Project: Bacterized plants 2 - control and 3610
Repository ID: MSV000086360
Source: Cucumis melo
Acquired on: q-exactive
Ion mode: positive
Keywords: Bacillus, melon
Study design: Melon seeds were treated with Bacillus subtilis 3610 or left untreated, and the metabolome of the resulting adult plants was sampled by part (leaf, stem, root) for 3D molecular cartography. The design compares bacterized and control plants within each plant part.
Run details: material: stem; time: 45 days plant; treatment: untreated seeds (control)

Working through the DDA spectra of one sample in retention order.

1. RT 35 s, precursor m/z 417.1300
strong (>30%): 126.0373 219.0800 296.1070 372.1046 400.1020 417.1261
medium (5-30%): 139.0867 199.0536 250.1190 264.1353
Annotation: Formula C16H30N2O4S2 ([M+K]+), rings plus double bonds: 3. No structure assigned.
Fragment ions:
126.0373 C6H8NS+
139.0867 C7H11N2O+
264.1353 C13H23KNO2+
296.1070 C13H23KNO2S+
372.1046 C15H27KNO3S2+ (CH3NO lost)
400.1020 C16H27KNO4S2+ (NH3 lost)
417.1261 C16H30KN2O4S2+ precursor

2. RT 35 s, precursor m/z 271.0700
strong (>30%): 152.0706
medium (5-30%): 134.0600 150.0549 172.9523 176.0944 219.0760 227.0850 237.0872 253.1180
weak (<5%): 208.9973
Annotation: Unassigned.

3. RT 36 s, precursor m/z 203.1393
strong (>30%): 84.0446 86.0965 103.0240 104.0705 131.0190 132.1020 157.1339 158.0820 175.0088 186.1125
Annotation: C9H19N2O3+; most likely C9H18N2O3 as [M+H]+. No structure assigned. Estimated probability 0.78.
Possible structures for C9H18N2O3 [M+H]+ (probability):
H-Beta-Ala-Leu-OH, CC(C)CC(NC(=O)CCN)C(=O)O 0.22
Ala-Ile, CCC(C)C(NC(=O)C(C)N)C(=O)O 0.07
not listed 0.71
Fragment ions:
84.0446 C4H6NO+
86.0965 C5H12N+
104.0705 C4H10NO2+ (C5H9NO lost)
132.1020 C6H14NO2+ (C3H5NO lost)
157.1339 C8H17N2O+ (CH2O2 lost)
158.0820 C7H12NO3+ (C2H7N lost)
186.1125 C9H16NO3+ (NH3 lost)

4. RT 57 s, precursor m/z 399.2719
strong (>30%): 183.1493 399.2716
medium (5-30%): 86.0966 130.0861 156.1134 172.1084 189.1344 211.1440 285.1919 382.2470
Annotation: C18H35N6O4+; most likely C18H34N6O4 as [M+H]+. No structure assigned. Estimated probability 0.99.
Fragment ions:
86.0966 C5H12N+
130.0861 C6H12NO2+
156.1134 C7H14N3O+
172.1084 C7H14N3O2+
183.1493 C10H19N2O+
189.1344 C7H17N4O2+
211.1440 C11H19N2O2+
285.1919 C13H25N4O3+
382.2470 C18H32N5O4+ (NH3 lost)
399.2716 C18H35N6O4+ precursor

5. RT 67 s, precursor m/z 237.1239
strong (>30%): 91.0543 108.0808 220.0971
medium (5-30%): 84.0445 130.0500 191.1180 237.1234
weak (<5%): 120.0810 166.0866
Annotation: C12H17N2O3+; most likely C12H16N2O3 as [M+H]+. No structure assigned. Likely class: Carboxylic acids and derivatives. Estimated probability 0.99.
Possible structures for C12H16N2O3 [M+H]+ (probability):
2-amino-5-(benzylamino)-5-oxopentanoic acid, NC(CCC(=O)NCc1ccccc1)C(=O)O (in silico) 0.22
not listed 0.78
Fragment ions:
84.0445 C4H6NO+
91.0543 C7H7+
108.0808 C7H10N+
130.0500 C5H8NO3+
191.1180 C11H15N2O+ (CH2O2 lost)
220.0971 C12H14NO3+ (NH3 lost)
237.1234 C12H17N2O3+ precursor
